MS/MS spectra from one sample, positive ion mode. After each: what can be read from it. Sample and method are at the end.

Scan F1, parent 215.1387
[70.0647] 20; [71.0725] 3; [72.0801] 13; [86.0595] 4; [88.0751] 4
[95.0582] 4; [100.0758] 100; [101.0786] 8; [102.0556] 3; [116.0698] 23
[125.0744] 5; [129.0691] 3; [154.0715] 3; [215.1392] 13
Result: Ion C10H19N2O3+, likely [M+H]+ of C10H18N2O3; structure open. It comes off at 16 s.
Fragment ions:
- 70.0647 C4H8N+ loss of C6H11NO3
- 72.0801 C4H10N+ loss of C6H9NO3
- 100.0758 C5H10NO+ loss of C5H9NO2
- 116.0698 C5H10NO2+ loss of C5H9NO
- 215.1392 C10H19N2O3+ (precursor)
Structure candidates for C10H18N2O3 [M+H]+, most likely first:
- 0.06 CN1CCOC(C(=O)N2CCOCC2)C1 (in silico)
- 0.05 (4-methylmorpholin-2-yl)-(oxazinan-2-yl)methanone, CN1CCOC(C(=O)N2CCCCO2)C1
- 0.04 1,2-dimorpholin-4-ylethanone, O=C(CN1CCOCC1)N1CCOCC1
- 0.04 (4-methylmorpholin-3-yl)-morpholin-4-ylmethanone, CN1CCOCC1C(=O)N1CCOCC1
- 0.81 something else

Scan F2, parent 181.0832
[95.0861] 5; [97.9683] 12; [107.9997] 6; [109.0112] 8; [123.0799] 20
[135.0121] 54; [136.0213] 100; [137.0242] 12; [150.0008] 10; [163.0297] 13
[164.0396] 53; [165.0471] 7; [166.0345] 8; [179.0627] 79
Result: Not annotated. It comes off at 204 s.

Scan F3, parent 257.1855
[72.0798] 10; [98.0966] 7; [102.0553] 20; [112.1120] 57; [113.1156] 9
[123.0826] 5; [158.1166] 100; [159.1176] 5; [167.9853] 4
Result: Ion C13H25N2O3+, likely [M+H]+ of C13H24N2O3; structure open. Likely class: Carboxylic acids and derivatives. It comes off at 213 s.
Fragment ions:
- 72.0798 C4H10N+ loss of C9H15NO3
- 98.0966 C6H12N+ loss of C7H13NO3
- 102.0553 C4H8NO2+ loss of C9H17NO
- 112.1120 C7H14N+ loss of C6H11NO3
- 158.1166 C8H16NO2+ loss of C5H9NO
Structure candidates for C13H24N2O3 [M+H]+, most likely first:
- 0.42 CC(C)CC(NC(C)C(=O)N1CCCC1)C(=O)O
- 0.58 something else

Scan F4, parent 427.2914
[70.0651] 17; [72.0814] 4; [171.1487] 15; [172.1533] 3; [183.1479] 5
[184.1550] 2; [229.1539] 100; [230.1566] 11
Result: Ion C21H39N4O5+, likely [M+H]+ of C21H38N4O5; structure open. It comes off at 219 s.
Fragment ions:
- 70.0651 C4H8N+
- 72.0814 C4H10N+
- 171.1487 C9H19N2O+
- 183.1479 C10H19N2O+
- 229.1539 C11H21N2O3+ loss of C10H18N2O2

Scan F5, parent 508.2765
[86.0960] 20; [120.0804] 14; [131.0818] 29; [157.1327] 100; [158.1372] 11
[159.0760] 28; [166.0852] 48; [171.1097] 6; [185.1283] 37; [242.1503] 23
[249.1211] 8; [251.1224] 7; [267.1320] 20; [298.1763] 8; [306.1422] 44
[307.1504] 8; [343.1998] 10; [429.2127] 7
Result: Ion C24H38N5O7+, likely [M+H]+ of C24H37N5O7; structure open. Likely class: Polypeptides. It comes off at 220 s.
Fragment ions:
- 86.0960 C5H12N+
- 120.0804 C8H10N+
- 131.0818 C5H11N2O2+
- 157.1327 C8H17N2O+
- 159.0760 C6H11N2O3+
- 166.0852 C9H12NO2+
- 185.1283 C9H17N2O2+
- 251.1224 C9H19N2O6+
- 267.1320 C13H19N2O4+
- 306.1422 C15H20N3O4+
- 307.1504 C12H23N2O7+
- 343.1998 C20H27N2O3+ loss of C4H11N3O4
- 429.2127 C22H29N4O5+ loss of C2H9NO2
Structure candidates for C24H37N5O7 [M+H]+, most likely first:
- 0.13 CC(C)CC(NC(=O)C(C)N)C(=O)NCC(=O)NC(C(=O)NC(Cc1ccccc1)C(=O)O)C(C)O (in silico)
- 0.03 CCC(C)C(NC(=O)C(C)N)C(=O)NCC(=O)NC(C(=O)NC(Cc1ccccc1)C(=O)O)C(C)O (in silico)
- 0.84 something else

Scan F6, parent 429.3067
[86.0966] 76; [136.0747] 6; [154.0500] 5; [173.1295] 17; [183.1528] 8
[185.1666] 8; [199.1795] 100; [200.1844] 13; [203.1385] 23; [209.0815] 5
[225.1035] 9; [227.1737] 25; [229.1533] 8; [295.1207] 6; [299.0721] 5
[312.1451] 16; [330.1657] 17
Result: Ion C21H41N4O5+, likely [M+H]+ of C21H40N4O5; structure open. Likely class: Polypeptides. It comes off at 223 s.
Fragment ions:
- 86.0966 C5H12N+
- 136.0747 C8H10NO+
- 154.0500 C7H8NO3+
- 199.1795 C11H23N2O+
- 203.1385 C9H19N2O3+
- 227.1737 C12H23N2O2+
- 229.1533 C11H21N2O3+

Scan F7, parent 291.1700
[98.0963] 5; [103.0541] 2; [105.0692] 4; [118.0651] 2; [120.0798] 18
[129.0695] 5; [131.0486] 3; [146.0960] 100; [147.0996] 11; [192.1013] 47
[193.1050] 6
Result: Level 3: related to the [M+H]+ ion of Valylphenylalanine, CC(C)C(N)C(=O)NC(Cc1ccccc1)C(=O)O, with +C2H2 (+26.0157 Da). That gives C16H22N2O3 ([M+H]+). The link is tentative. It comes off at 224 s.
Fragment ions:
- 98.0963 C6H12N+ loss of C10H11NO3
- 103.0541 C8H7+ loss of C8H16N2O3
- 105.0692 C8H9+ loss of C8H14N2O3
- 118.0651 C8H8N+ loss of C8H15NO3
- 120.0798 C8H10N+ loss of C8H13NO3
- 129.0695 C10H9+ loss of C6H14N2O3
- 131.0486 C9H7O+ loss of C7H16N2O2
- 146.0960 C10H12N+ loss of C6H11NO3
- 192.1013 C11H14NO2+ loss of C5H9NO

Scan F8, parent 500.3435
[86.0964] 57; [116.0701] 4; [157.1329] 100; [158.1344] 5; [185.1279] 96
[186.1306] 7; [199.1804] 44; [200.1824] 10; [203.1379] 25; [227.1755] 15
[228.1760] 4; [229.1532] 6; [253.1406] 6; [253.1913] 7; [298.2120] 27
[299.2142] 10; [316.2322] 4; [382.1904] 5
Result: Ion C24H46N5O6+, likely [M+H]+ of C24H45N5O6; structure open. It comes off at 234 s.
Fragment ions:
- 86.0964 C5H12N+
- 116.0701 C5H10NO2+
- 157.1329 C8H17N2O+
- 185.1279 C9H17N2O2+
- 199.1804 C11H23N2O+
- 203.1379 C9H19N2O3+
- 227.1755 C12H23N2O2+
- 229.1532 C11H21N2O3+
- 253.1913 C14H25N2O2+
- 298.2120 C15H28N3O3+

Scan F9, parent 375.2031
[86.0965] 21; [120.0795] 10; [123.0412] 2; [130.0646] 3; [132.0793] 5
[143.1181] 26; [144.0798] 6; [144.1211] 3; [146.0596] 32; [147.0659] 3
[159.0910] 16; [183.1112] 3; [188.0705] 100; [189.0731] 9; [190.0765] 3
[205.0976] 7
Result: Level 3: related to the [M+H]+ ion of Val-trp, CC(C)C(N)C(=O)NC(Cc1c[nH]c2ccccc12)C(=O)O, with +C3H5NO (+71.0371 Da). So [M+H]+ of C19H26N4O4. The link is tentative. It comes off at 235 s.
Fragment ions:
- 86.0965 C5H12N+
- 120.0795 C8H10N+
- 130.0646 C9H8N+
- 132.0793 C9H10N+
- 143.1181 C7H15N2O+
- 144.0798 C10H10N+
- 146.0596 C9H8NO+
- 159.0910 C10H11N2+
- 188.0705 C11H10NO2+ loss of C8H17N3O2
- 205.0976 C11H13N2O2+ loss of C8H14N2O2

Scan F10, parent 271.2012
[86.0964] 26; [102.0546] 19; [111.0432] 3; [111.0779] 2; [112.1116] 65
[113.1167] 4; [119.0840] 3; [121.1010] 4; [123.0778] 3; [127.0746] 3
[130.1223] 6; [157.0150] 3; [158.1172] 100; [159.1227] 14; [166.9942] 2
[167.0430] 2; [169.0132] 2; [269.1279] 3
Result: Ion C14H27N2O3+, likely [M+H]+ of C14H26N2O3; structure open. Likely class: Carboxylic acids and derivatives. It comes off at 238 s.
Fragment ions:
- 86.0964 C5H12N+ loss of C9H15NO3
- 102.0546 C4H8NO2+ loss of C10H19NO
- 112.1116 C7H14N+ loss of C7H13NO3
- 130.1223 C7H16NO+ loss of C7H11NO2
- 158.1172 C8H16NO2+ loss of C6H11NO
Structure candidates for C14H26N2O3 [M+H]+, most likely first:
- 0.45 CC(C)CC(NC(C)C(=O)NC1CCCC1)C(=O)O
- 0.19 CC(C)CC(NC(C)C(=O)N1CCCCC1)C(=O)O
- 0.36 something else

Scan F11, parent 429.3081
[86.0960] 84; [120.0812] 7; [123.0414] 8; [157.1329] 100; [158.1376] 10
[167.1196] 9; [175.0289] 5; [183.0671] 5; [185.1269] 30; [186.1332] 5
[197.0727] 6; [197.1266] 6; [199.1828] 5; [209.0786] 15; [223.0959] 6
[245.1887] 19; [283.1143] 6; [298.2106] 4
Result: Ion C21H41N4O5+, likely [M+H]+ of C21H40N4O5; structure open. Likely class: Polypeptides. It comes off at 245 s.
Fragment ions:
- 86.0960 C5H12N+
- 120.0812 C8H10N+
- 157.1329 C8H17N2O+
- 185.1269 C9H17N2O2+
- 197.1266 C10H17N2O2+
- 298.2106 C15H28N3O3+ loss of C6H13NO2
Structure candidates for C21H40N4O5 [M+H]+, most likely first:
- 0.09 CC(C)CC(NC(=O)C(CC(C)C)NC(=O)C(CC(C)C)NC(=O)C(C)N)C(=O)O (in silico)
- 0.03 CCC(C)C(NC(=O)C(CC(C)C)NC(=O)C(CC(C)C)NC(=O)C(C)N)C(=O)O (in silico)
- 0.88 something else

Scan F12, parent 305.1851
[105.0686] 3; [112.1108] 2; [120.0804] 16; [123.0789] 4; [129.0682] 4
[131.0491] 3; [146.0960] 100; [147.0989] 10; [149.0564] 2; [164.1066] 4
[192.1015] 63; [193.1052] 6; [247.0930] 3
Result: Ion C17H25N2O3+, likely [M+H]+ of C17H24N2O3; structure open. Likely class: Carboxylic acids and derivatives. It comes off at 246 s.
Fragment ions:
- 120.0804 C8H10N+ loss of C9H15NO3
- 146.0960 C10H12N+ loss of C7H13NO3
- 164.1066 C10H14NO+ loss of C7H11NO2
- 192.1015 C11H14NO2+ loss of C6H11NO
Structure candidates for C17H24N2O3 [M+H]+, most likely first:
- 0.18 CC(NC(Cc1ccccc1)C(=O)O)C(=O)NC1CCCC1 (in silico)
- 0.82 something else

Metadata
Source given for the study: food metagenome
Acquired on: maXis
Method: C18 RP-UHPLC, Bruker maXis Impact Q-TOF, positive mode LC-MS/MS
Extract: ethanol
Material: food and beverage
Study: Global Foodomics dataset 3500
